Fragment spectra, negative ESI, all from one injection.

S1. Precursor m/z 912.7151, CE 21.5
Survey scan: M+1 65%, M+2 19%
866.708  100 [C51H96NO9-], 799.528  4, 704.653  9, 688.828  3, 686.645  17 [C45H84NO3-], 631.413  3, 518.155  4, 179.055  6 [C6H11O6-], 161.043  3, 119.034  7, 101.023  5, 89.023  11, 71.012  6
Result: Composition C52H98NO11-; not identified further. Likely class: Sphingolipids. Retention 24.2 min.

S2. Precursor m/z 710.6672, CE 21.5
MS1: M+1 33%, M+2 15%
664.662  100 [C43H86NO3-], 646.049  6, 459.558  6, 325.015  6, 270.086  6, 135.154  6
Result: Composition C44H88NO5-; not identified further. Likely class: Sphingolipids. Retention 25.7 min.

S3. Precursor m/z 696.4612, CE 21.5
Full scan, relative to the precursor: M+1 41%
696.460  37 [C38H67NO8P- (precursor)], 664.650  3, 436.246  6 [C20H39NO7P-], 277.217  100 [C18H29O2-], 277.186  3, 275.202  3, 259.877  2, 239.201  35 [C15H27O2-], 140.011  3, 139.896  2
Result: Lipid: PE 15:1_18:3 (C38H68NO8P, [M-H]-). Retention 11.1 min.

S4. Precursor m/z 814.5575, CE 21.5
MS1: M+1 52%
814.561  79 [C42H82NNaO10P- (precursor)], 768.515  6 [C40H76NNaO9P-], 689.174  2, 679.534  2, 552.331  4, 467.961  2, 283.264  27 [C18H35O2-], 280.237  4, 279.233  100 [C18H31O2-], 279.202  4, 270.252  4, 269.248  6 [C17H33O2-], 222.755  2, 71.087  9 [C5H11-]
Result: Composition C42H82NNaO10P-; not identified further. Another ion of the same compound would help confirm this. Retention 16.3 min.

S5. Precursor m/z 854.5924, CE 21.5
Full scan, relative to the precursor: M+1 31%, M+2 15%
844.370  4, 794.568  100 [C45H81NO8P-], 794.428  4, 573.050  5, 534.357  9 [C27H53NO7P-], 471.426  4, 448.449  3, 309.281  23, 279.233  4 [C18H31O2-], 277.217  64 [C18H29O2-], 147.084  3, 107.947  3, 69.056  33, 69.051  57
Result: Lipid: PC 18:3_20:1 (C46H84NO8P, [M+HCOO]-). Retention 14.9 min.

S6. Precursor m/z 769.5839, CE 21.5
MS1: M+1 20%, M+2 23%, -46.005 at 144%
723.577  65 [C43H79O8-], 710.435  9, 485.348  100 [C27H49O7-], 279.036  8 [C9H11O10-], 256.817  8, 255.232  37 [C16H31O2-], 206.863  7, 202.828  8, 111.080  94, 53.947  7
Result: Composition C44H81O10-; not identified further. Likely class: Glycerolipids. Retention 20.1 min.

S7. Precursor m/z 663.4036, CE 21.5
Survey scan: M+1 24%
663.400  35 [C37H60O8P- (precursor)], 433.237  30 [C21H38O7P-], 415.224  58 [C21H36O6P-], 401.175  15, 383.162  43 [C19H28O6P-], 279.233  100 [C18H31O2-], 247.170  59 [C16H23O2-], 152.995  53 [C3H6O5P-], 78.957  30
Result: Level 3: PA 16:4_18:2 | C37H61O8P | [M-H]-. Retention 9.6 min.

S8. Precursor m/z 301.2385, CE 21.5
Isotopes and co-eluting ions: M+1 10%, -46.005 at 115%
270.310  10, 255.233  100 [C16H31O2-], 243.824  17, 242.823  23, 215.845  10, 200.850  10, 199.850  42, 198.864  11, 176.959  8, 125.061  11 [C7H9O2-]
Result: Composition C17H33O4-; not identified further. Likely class: Fatty Acyls. Retention 6.9 min.

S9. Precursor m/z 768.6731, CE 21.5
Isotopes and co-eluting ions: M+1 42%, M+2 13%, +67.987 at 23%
722.666  100 [C45H88NO5-], 603.669  3, 580.031  2, 514.449  2, 107.879  2, 69.057  54
Result: Composition C46H90NO7-; not identified further. Retention 24.6 min.

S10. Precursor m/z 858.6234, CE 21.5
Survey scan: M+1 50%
798.601  100 [C45H85NO8P-], 652.058  4, 534.359  6, 356.844  4, 327.797  4, 309.280  24 [C20H37O2-], 295.264  10 [C19H35O2-], 281.277  5, 281.248  60 [C18H33O2-], 163.929  4, 74.999  3
Result: Lipid: PC 38:2 (C46H88NO8P, [M+HCOO]-). Retention 18.0 min.

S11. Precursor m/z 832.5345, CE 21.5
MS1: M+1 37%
786.528  9 [C42H77NO10P-], 772.514  100 [C41H75NO10P-], 500.337  5, 392.962  5, 363.018  4, 340.149  5, 313.179  4, 309.207  37 [C18H29O4-], 255.232  15 [C16H31O2-], 209.118  4 [C12H17O3-], 103.990  4, 87.892  4
Result: Composition C43H79NO12P-; not identified further. Likely class: Glycerophospholipids. Retention 8.3 min.

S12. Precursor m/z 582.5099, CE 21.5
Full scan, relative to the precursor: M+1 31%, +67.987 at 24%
560.485  10, 536.504  100 [C34H66NO3-], 467.756  11, 459.081  10, 450.065  10, 403.725  10, 370.073  10, 327.154  11, 235.228  11, 51.949  8
Result: Composition C35H68NO5-; not identified further. Likely class: Sphingolipids. Retention 14.2 min.

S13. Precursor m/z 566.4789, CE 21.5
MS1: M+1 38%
566.479  5 [C34H64NO5- (precursor)], 324.254  100 [C19H34NO3-], 263.075  1, 241.217  3, 74.023  2
Result: C34H64NO5-; most likely C34H65NO5 as [M-H]-. No structure assigned. Likely class: Carboxylic acids and derivatives. Retention 15.0 min.
Ranked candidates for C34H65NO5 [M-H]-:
- CC(C)CCCCCCCCCCCC(=O)OC(CCCCCCCCCCCC(C)C)CC(=O)NCC(=O)O (0.46)
- NAGly 15:0/17:0, CCCCCCCCCCCCCCC(=O)OC(CCCCCCCC)CCCCCCCC(=O)NCC(=O)O (0.08)
- not listed (0.46)

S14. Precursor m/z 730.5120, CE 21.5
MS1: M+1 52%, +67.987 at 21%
684.506  100 [C38H70NO9-], 522.450  7, 504.442  19 [C32H58NO3-], 358.915  5, 179.056  11 [C6H11O6-], 129.920  5, 119.034  12, 101.023  5, 89.023  14, 76.058  4
Result: Composition C39H72NO11-; not identified further. Likely class: Sphingolipids. Retention 10.2 min.

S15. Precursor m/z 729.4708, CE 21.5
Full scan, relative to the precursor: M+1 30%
729.472  100 [C39H70O10P- (precursor)], 417.833  4, 415.224  7, 293.211  7, 279.232  22 [C18H31O2-], 277.217  13 [C18H29O2-], 239.201  43 [C15H27O2-], 81.054  5
Result: C39H70O10P-; most likely C39H71O10P as [M-H]-. No structure assigned. Likely class: Glycerophospholipids. Retention 11.1 min.

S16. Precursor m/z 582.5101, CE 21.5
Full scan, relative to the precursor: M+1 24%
536.506  100 [C34H66NO3-], 445.678  12, 433.708  11, 147.949  10, 144.922  14, 52.950  10
Result: Composition C35H68NO5-; not identified further. Likely class: Sphingolipids. Retention 15.4 min.

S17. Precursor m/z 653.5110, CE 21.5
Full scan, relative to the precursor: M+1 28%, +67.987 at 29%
653.511  100 [C37H69N2O7- (precursor)], 541.837  4, 505.352  3, 411.286  55 [C22H39N2O5-], 381.275  35 [C21H37N2O4-], 349.286  8 [C21H37N2O2-], 324.254  11 [C19H34NO3-], 241.216  7, 161.900  3, 130.933  3, 104.034  4, 53.005  3
Result: C37H69N2O7-; most likely C37H70N2O7 as [M-H]-. No structure assigned. Likely class: Carboxylic acids and derivatives. Retention 13.7 min.
Ranked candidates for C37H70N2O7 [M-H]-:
- CC(C)CCCCCCCCCCCC(=O)OC(CCCCCCCCCCCC(C)C)CC(=O)NCC(=O)NC(CO)C(=O)O (0.48)
- NAGlySer 15:0/17:0, CCCCCCCCCCCCCCC(=O)OC(CCCCCCCC)CCCCCCCC(=O)NCC(=O)NC(CO)C(=O)O (0.12)
- CCCC(C)CCCCCCCCCC(CC(=O)NCC(=O)NC(CO)C(=O)O)OC(=O)CCCCCCCCCCCC(C)C (0.05)
- not listed (0.35)

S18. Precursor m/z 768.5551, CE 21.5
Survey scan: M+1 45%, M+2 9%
768.555  42 [C43H79NO8P- (precursor)], 508.339  7 [C25H51NO7P-], 311.296  27 [C20H39O2-], 277.217  100 [C18H29O2-], 140.011  1
Result: C43H79NO8P-; most likely C43H80NO8P as [M-H]-. No structure assigned. Likely class: Glycerophospholipids. Retention 17.9 min.

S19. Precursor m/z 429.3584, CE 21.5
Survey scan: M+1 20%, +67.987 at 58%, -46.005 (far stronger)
405.258  10, 383.353  100 [C24H47O3-], 187.211  12, 85.017  8, 73.976  9, 71.881  8
Result: Composition C25H49O5-; not identified further. Retention 12.9 min.

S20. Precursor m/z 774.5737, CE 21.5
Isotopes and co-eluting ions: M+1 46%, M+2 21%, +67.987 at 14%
728.569  100 [C41H78NO9-], 714.484  13, 566.516  4 [C35H68NO4-], 548.504  24 [C35H66NO3-], 280.236  5, 279.233  6 [C18H31O2-], 179.055  12, 143.034  5 [C6H7O4-], 119.033  8, 113.023  6, 101.023  6, 89.023  11, 80.954  5, 59.012  8
Result: Composition C42H80NO11-; not identified further. Retention 13.8 min.

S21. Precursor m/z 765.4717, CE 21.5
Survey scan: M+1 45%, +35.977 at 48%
765.471  85 [C42H70O10P- (precursor)], 500.591  4, 487.244  6, 483.836  4, 447.083  4, 413.212  6 [C28H29O3-], 277.217  100 [C18H29O2-], 270.124  5, 152.994  6
Result: C42H70O10P-; most likely C42H71O10P as [M-H]-. No structure assigned. Likely class: Glycerophospholipids. Retention 9.6 min.

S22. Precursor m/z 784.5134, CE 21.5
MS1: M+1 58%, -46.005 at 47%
784.510  26 [C42H75NO10P- (precursor)], 697.604  3, 697.481  100 [C39H70O8P-], 552.737  2, 437.266  18 [C21H42O7P-], 419.257  57 [C21H40O6P-], 419.200  2, 413.209  13 [C21H34O6P-], 283.264  19 [C18H35O2-], 277.218  10 [C18H29O2-], 152.995  11 [C3H6O5P-], 85.963  2, 78.957  9
Result: Composition C42H75NO10P-; not identified further. Likely class: Glycerophospholipids. Retention 13.8 min.

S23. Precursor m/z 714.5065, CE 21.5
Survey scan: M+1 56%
714.508  37 [C39H73NO8P- (precursor)], 476.279  1, 458.270  2, 452.277  7 [C21H43NO7P-], 434.266  2, 279.233  100 [C18H31O2-], 255.233  28 [C16H31O2-], 255.205  1, 140.010  1, 71.022  2, 71.017  2
Result: Composition C39H73NO8P-; not identified further. Likely class: Glycerophospholipids. Retention 18.3 min.

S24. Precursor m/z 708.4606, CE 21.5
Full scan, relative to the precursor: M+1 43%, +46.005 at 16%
708.463  29 [C39H67NO8P- (precursor)], 672.530  4, 561.226  3, 446.232  7 [C21H37NO7P-], 279.233  100 [C18H31O2-], 249.186  39 [C16H25O2-], 181.917  3, 140.011  3, 70.986  3, 55.972  3
Result: phosphatidylethanolamine; PE 16:3_18:2; C39H68NO8P; [M-H]-. Retention 10.8 min.

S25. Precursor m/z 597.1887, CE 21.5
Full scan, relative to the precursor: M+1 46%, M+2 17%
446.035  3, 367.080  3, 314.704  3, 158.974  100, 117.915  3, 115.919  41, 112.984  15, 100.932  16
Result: No confident match or formula. Retention 15.2 min.

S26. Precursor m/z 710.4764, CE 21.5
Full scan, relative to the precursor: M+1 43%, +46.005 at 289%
710.475  74 [C39H69NO8P- (precursor)], 452.276  9, 450.261  4, 281.248  8 [C18H33O2-], 279.233  23 [C18H31O2-], 277.217  78 [C18H29O2-], 275.201  100 [C18H27O2-], 255.233  38 [C16H31O2-], 253.217  28 [C16H29O2-], 251.200  10, 249.186  11 [C16H25O2-], 140.010  6, 78.944  6, 68.964  100
Result: phosphatidylethanolamine; PE 34:4; C39H70NO8P; [M-H]-. Retention 11.6 min.

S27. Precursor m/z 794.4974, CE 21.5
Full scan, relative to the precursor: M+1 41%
754.124  3, 734.609  4, 734.476  96 [C41H69NO8P-], 474.262  6 [C23H41NO7P-], 431.247  3, 284.778  3, 277.217  100 [C18H29O2-], 262.071  3, 249.186  42 [C16H25O2-], 207.187  3, 97.126  3, 70.993  13
Result: Fragments are those of a phosphatidylcholine. Mass fits PC 16:3_18:3, C42H72NO8P, as [M+HCOO]-. Chain lengths come from the fragments; sn-positions and double-bond positions are open. Retention 8.8 min.

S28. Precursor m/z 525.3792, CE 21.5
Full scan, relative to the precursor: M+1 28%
525.378  100 [C30H53O7- (precursor)], 281.248  86 [C18H33O2-], 261.135  78 [C12H21O6-], 243.123  51 [C12H19O5-], 187.096  46, 151.127  9, 125.096  71, 80.943  10
Result: Composition C30H53O7-; not identified further. Likely class: Glycerolipids. Retention 7.4 min.

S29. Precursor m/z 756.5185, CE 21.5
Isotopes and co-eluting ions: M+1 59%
756.518  100 [C41H75NO9P- (precursor)], 668.068  3, 494.290  3, 448.276  3, 405.242  5 [C20H38O6P-], 293.248  6 [C19H33O2-], 279.233  83 [C18H31O2-], 269.249  27 [C17H33O2-], 261.032  3, 152.995  3, 144.973  3, 84.060  5
Result: C41H75NO9P-; most likely C41H76NO9P as [M-H]-. No structure assigned. Retention 13.9 min.

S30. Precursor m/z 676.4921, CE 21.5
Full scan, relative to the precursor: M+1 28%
676.492  59 [C36H71NO8P- (precursor)], 485.867  4, 485.700  4, 452.277  8 [C21H43NO7P-], 313.753  3, 255.233  49 [C16H31O2-], 241.217  100 [C15H29O2-], 231.821  4, 174.094  3, 91.095  3, 83.106  3, 60.977  3
Result: C36H71NO8P-; most likely C36H72NO8P as [M-H]-. No structure assigned. Likely class: Glycerophospholipids. Retention 14.4 min.

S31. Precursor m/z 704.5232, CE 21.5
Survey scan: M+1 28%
704.523  62 [C38H75NO8P- (precursor)], 271.781  4, 269.249  100 [C17H33O2-], 255.232  55 [C16H31O2-], 241.216  13, 112.984  14, 71.019  22
Result: C38H75NO8P-; most likely C38H76NO8P as [M-H]-. No structure assigned. Likely class: Glycerophospholipids. Retention 16.8 min.

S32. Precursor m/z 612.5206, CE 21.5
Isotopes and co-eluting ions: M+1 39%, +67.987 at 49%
566.515  100 [C35H68NO4-], 528.013  6, 515.512  6, 113.120  5, 62.947  8
Result: Composition C36H70NO6-; not identified further. Retention 15.3 min.

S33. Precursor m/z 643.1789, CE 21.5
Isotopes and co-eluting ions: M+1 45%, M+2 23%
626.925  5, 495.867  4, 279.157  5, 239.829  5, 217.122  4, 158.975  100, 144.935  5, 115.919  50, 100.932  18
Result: Unknown. Retention 9.5 min.

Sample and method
Sample origin: Solanum lycopersicum
Mass spectrometer: Thermo Q Exactive Plus Orbitrap
Sample: treatment: hypoxia (48 h waterlogging); method: C30 reversed phase, negative mode; material: roots; strain: Moneymaker; extract: isopropanol/chloroform/methanol lipid extraction; chromatography: Reversed phase; Thermo Accucore C30 (150 x 2.1mm,2.6um)
Study: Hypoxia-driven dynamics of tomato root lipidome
